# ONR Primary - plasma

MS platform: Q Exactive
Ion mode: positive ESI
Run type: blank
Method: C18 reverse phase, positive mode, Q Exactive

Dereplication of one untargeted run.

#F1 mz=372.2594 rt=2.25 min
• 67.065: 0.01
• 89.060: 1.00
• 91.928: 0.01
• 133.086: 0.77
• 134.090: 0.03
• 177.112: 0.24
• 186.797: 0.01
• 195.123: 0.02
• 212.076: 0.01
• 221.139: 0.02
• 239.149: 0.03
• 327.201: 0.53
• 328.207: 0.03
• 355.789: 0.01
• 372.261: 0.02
Ion C16H38NO8+, likely [M+NH4]+ of C16H34O8; structure open. Class: Organooxygen compounds.
Peak assignments: 89.060: C4H9O2+ | 133.086: C6H13O3+ | 177.112: C8H17O4+ | 327.201: C14H31O8+ loss of C2H7N | 372.261: C16H38NO8+ (precursor)
Ranked candidates for C16H34O8 [M+NH4]+: CCOCCOCCOCCOCCOCCOCCOCCO 0.20 | something else 0.80

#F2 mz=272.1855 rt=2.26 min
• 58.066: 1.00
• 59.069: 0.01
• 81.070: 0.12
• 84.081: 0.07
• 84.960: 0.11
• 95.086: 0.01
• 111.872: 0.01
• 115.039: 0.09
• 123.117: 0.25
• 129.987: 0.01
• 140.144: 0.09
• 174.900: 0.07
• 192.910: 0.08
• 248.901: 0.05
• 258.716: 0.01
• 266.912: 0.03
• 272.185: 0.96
Ion C14H26NO4+, likely [M+H]+ of C14H25NO4; structure open. Class: Fatty Acyls.
Peak assignments: 58.066: C3H8N+ | 81.070: C6H9+ | 84.081: C5H10N+ | 115.039: C5H7O3+ | 123.117: C9H15+ | 140.144: C9H18N+ | 272.185: C14H26NO4+ (precursor)
Ranked candidates for C14H25NO4 [M+H]+: COC(=O)CCC(=O)OC1CC(C)(C)NC(C)(C)C1 0.25 | CC1(C)CC(OC(=O)CCCC(=O)O)CC(C)(C)N1 0.23 | CC(CC(=O)OC1CC(C)(C)NC(C)(C)C1)C(=O)O 0.04 | something else 0.48

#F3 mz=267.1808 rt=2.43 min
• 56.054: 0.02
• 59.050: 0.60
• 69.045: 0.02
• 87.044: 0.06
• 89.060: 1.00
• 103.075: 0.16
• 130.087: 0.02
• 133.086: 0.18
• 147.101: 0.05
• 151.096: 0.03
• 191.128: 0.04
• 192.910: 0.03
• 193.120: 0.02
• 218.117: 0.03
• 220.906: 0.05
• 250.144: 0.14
Ion C12H27O6+, likely [M+H]+ of C12H26O6; structure open. Class: Organooxygen compounds.
Peak assignments: 59.050: C3H7O+ | 87.044: C4H7O2+ | 89.060: C4H9O2+ | 103.075: C5H11O2+ | 133.086: C6H13O3+ | 147.101: C7H15O3+
Ranked candidates for C12H26O6 [M+H]+: CC(O)COCCOCCOCCOCC(C)O 0.08 | CC(CO)OCCOCCOCCOC(C)CO 0.05 | OCCCOCCOCCOCCOCCCO 0.05 | CC(CO)OCC(C)OCCOCCOCCO (in silico) 0.04 | CC(O)COC(C)COCCOCCOCCO (in silico) 0.03 | something else 0.75

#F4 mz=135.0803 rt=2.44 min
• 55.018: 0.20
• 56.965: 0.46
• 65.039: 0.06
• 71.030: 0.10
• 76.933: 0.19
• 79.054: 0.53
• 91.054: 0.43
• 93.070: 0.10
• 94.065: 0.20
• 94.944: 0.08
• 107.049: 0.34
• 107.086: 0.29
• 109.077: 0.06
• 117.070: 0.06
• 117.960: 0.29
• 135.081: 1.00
The ion is C9H11O+.
Peak assignments: 55.018: C3H3O+ loss of C6H8 | 65.039: C5H5+ loss of C4H6O | 79.054: C6H7+ loss of C3H4O | 91.054: C7H7+ loss of C2H4O | 93.070: C7H9+ loss of C2H2O | 107.049: C7H7O+ loss of C2H4 | 107.086: C8H11+ loss of CO | 117.070: C9H9+ loss of H2O | 135.081: C9H11O+ (precursor)

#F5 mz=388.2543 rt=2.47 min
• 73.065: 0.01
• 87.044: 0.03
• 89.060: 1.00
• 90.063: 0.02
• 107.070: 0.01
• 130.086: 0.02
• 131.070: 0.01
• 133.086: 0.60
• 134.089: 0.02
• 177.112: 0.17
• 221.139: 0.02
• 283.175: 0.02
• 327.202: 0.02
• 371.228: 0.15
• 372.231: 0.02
[M+NH4]+ of C16H34O9: Octaethylene glycol, OCCOCCOCCOCCOCCOCCOCCOCCO. Class: Organooxygen compounds.
Peak assignments: 89.060: C4H9O2+ from *CCOCCO | 133.086: C6H13O3+ from *CCOCCOCCO | 177.112: C8H17O4+ from *CCOCCOCCOCCO | 371.228: C16H35O9+ loss of NH3
Ranked candidates for C16H34O9 [M+NH4]+: Octaethylene glycol, OCCOCCOCCOCCOCCOCCOCCOCCO 0.90 | something else 0.10

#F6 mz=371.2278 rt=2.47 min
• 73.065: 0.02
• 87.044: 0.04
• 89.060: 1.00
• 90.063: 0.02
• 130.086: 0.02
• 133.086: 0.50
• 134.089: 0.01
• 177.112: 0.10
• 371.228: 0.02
[M+H]+ of C16H34O9: Octaethylene glycol, OCCOCCOCCOCCOCCOCCOCCOCCO. Class: Organooxygen compounds.
Peak assignments: 87.044: C4H7O2+ | 89.060: C4H9O2+ from *CCOCCO | 133.086: C6H13O3+ from *CCOCCOCCO | 177.112: C8H17O4+ from *CCOCCOCCOCCO | 371.228: C16H35O9+ (precursor)
Ranked candidates for C16H34O9 [M+H]+: Octaethylene glycol, OCCOCCOCCOCCOCCOCCOCCOCCO 0.92 | something else 0.08

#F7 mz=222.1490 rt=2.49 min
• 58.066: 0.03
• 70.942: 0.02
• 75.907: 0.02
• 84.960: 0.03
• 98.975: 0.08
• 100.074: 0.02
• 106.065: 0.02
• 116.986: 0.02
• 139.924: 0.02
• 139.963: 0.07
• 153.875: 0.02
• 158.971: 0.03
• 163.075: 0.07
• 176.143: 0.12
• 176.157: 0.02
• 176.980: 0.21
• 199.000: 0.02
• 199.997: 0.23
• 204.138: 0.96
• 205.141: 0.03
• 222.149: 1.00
The ion is C13H20NO2+.
Peak assignments: 163.075: C10H11O2+ loss of C3H9N | 176.143: C12H18N+ loss of CH2O2 | 204.138: C13H18NO+ loss of H2O | 222.149: C13H20NO2+ (precursor)

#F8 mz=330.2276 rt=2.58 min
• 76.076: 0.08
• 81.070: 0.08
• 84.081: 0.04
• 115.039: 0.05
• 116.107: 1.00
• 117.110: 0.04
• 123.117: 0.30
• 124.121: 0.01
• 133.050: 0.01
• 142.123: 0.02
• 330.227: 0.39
Ion C17H32NO5+, likely [M+H]+ of C17H31NO5; structure open. Class: Fatty Acyls.
Peak assignments: 76.076: C3H10NO+ | 81.070: C6H9+ | 84.081: C5H10N+ | 115.039: C5H7O3+ | 116.107: C6H14NO+ | 123.117: C9H15+ | 330.227: C17H32NO5+ (precursor)
Ranked candidates for C17H31NO5 [M+H]+: COCCN1C(C)(C)CC(OC(=O)CCCC(=O)O)CC1(C)C (in silico) 0.09 | COCCN1C(C)(C)CC(OC(=O)CCC(=O)OC)CC1(C)C (in silico) 0.06 | something else 0.85

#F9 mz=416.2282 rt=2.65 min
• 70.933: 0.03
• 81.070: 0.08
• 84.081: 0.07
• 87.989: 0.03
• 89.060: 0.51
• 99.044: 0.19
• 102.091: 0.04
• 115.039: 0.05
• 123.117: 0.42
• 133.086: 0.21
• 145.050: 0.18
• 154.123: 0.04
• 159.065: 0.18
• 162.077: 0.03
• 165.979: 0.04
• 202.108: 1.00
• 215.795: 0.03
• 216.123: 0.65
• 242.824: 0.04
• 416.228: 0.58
Ion C20H34NO8+, likely [M+H]+ of C20H33NO8; structure open.
Peak assignments: 81.070: C6H9+ | 84.081: C5H10N+ | 89.060: C4H9O2+ | 99.044: C5H7O2+ | 102.091: C5H12NO+ | 115.039: C5H7O3+ | 123.117: C9H15+ | 133.086: C6H13O3+ | 145.050: C6H9O4+ | 154.123: C9H16NO+ | 159.065: C7H11O4+ | 202.108: C9H16NO4+ | 216.123: C10H18NO4+ | 416.228: C20H34NO8+ (precursor)

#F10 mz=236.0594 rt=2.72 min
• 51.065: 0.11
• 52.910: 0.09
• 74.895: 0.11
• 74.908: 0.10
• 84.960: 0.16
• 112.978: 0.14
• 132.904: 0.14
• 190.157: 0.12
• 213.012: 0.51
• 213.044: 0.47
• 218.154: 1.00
Unassigned.

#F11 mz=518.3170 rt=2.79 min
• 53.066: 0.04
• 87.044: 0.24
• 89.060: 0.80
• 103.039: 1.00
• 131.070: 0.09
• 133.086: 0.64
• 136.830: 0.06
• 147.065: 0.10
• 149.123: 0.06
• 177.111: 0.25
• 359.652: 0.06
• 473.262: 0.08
Ion C22H48NO12+, likely [M+NH4]+ of C22H44O12; structure open. Class: Carboxylic acids and derivatives.
Peak assignments: 87.044: C4H7O2+ | 89.060: C4H9O2+ | 103.039: C4H7O3+ | 131.070: C6H11O3+ | 133.086: C6H13O3+ | 147.065: C6H11O4+ | 177.111: C8H17O4+ | 473.262: C20H41O12+ loss of C2H7N
Ranked candidates for C22H44O12 [M+NH4]+: CCOC(=O)COCCOCCOCCOCCOCCOCCOCCOCCOCCO (in silico) 0.20 | COC(=O)CCOCCOCCOCCOCCOCCOCCOCCOCCOCCO 0.03 | something else 0.77

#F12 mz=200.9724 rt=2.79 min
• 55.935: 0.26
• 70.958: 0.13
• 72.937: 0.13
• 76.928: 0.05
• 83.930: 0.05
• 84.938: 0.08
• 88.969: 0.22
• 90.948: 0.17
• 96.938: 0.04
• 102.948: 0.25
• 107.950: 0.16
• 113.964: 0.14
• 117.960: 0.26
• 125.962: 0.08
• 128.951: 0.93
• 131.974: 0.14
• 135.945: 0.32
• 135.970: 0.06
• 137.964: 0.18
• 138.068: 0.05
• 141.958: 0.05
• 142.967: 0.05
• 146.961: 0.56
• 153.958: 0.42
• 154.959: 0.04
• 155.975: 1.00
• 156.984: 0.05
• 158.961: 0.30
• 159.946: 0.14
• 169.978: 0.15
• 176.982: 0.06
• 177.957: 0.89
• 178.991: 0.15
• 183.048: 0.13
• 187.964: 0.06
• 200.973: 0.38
Not annotated.

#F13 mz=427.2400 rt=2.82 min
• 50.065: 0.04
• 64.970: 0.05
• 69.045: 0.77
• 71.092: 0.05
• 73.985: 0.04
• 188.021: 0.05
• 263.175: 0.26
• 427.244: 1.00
No confident match or formula.

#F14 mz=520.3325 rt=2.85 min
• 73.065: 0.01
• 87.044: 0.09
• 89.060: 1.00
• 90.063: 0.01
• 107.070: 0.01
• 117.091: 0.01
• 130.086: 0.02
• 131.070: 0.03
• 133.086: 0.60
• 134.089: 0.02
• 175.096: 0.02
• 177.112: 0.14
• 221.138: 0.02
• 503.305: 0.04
[M+NH4]+ of undecaethylene glycol (C22H46O12); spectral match. OCCOCCOCCOCCOCCOCCOCCOCCOCCOCCOCCO. Belongs to Organic oxygen compounds / Organooxygen compounds.
Peak assignments: 73.065: C4H9O+ | 87.044: C4H7O2+ | 89.060: C4H9O2+ from *CCOCCO | 131.070: C6H11O3+ | 133.086: C6H13O3+ from *CCOCCOCCO | 175.096: C8H15O4+ | 177.112: C8H17O4+ from *CCOCCOCCOCCO | 221.138: C10H21O5+ from *CCOCCOCCOCCOCCO | 503.305: C22H47O12+ loss of NH3

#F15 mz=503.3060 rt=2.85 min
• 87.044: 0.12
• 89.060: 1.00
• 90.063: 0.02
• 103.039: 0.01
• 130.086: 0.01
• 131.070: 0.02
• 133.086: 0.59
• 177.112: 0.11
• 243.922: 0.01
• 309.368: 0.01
[M+H]+, C22H46O12, OCCOCCOCCOCCOCCOCCOCCOCCOCCOCCOCCO, undecaethylene glycol [level 2]. Class: Organic oxygen compounds / Organooxygen compounds.
Peak assignments: 87.044: C4H7O2+ | 89.060: C4H9O2+ from *CCOCCO | 131.070: C6H11O3+ | 133.086: C6H13O3+ from *CCOCCOCCO | 177.112: C8H17O4+ from *CCOCCOCCOCCO

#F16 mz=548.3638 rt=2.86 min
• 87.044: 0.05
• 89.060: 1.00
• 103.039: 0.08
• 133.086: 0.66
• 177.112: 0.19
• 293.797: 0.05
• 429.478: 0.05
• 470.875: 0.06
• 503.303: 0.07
Ion C24H54NO12+, likely [M+NH4]+ of C24H50O12; structure open. Class: Organooxygen compounds.
Peak assignments: 87.044: C4H7O2+ | 89.060: C4H9O2+ | 103.039: C4H7O3+ | 133.086: C6H13O3+ | 177.112: C8H17O4+
Ranked candidates for C24H50O12 [M+NH4]+: CCOCCOCCOCCOCCOCCOCCOCCOCCOCCOCCOCCO (in silico) 0.13 | something else 0.87

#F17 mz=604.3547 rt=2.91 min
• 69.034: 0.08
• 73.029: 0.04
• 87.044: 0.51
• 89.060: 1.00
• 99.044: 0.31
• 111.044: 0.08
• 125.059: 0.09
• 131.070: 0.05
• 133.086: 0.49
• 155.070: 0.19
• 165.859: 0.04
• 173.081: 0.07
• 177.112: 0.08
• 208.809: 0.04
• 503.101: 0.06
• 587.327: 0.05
Ion C26H54NO14+, likely [M+NH4]+ of C26H50O14; structure open.
Peak assignments: 69.034: C4H5O+ | 73.029: C3H5O2+ | 87.044: C4H7O2+ | 89.060: C4H9O2+ | 99.044: C5H7O2+ | 111.044: C6H7O2+ | 125.059: C7H9O2+ | 131.070: C6H11O3+ | 133.086: C6H13O3+ | 155.070: C8H11O3+ | 173.081: C8H13O4+ | 177.112: C8H17O4+ | 587.327: C26H51O14+ loss of NH3
Ranked candidates for C26H50O14 [M+NH4]+: OCCOCCOCCOCCOCCOC1COC2C(OCCOCCOCCOCCOCCO)COC12 (in silico) 0.11 | OCCOCCOCCOCCOCCOCCOC1COC2C(OCCOCCOCCOCCO)COC12 (in silico) 0.04 | something else 0.85

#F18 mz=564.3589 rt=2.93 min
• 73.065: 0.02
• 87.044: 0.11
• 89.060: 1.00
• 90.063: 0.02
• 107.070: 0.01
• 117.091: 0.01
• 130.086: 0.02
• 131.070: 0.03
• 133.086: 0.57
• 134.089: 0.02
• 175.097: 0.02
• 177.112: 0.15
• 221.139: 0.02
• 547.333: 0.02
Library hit: dodecaethylene glycol; C24H50O13; [M+NH4]+; OCCOCCOCCOCCOCCOCCOCCOCCOCCOCCOCCOCCO. Compound class: Organic oxygen compounds > Organooxygen compounds.
Peak assignments: 73.065: C4H9O+ | 87.044: C4H7O2+ | 89.060: C4H9O2+ from *CCOCCO | 117.091: C6H13O2+ | 131.070: C6H11O3+ | 133.086: C6H13O3+ from *CCOCCOCCO | 175.097: C8H15O4+ | 177.112: C8H17O4+ from *CCOCCOCCOCCO | 221.139: C10H21O5+ from *CCOCCOCCOCCOCCO | 547.333: C24H51O13+ loss of NH3
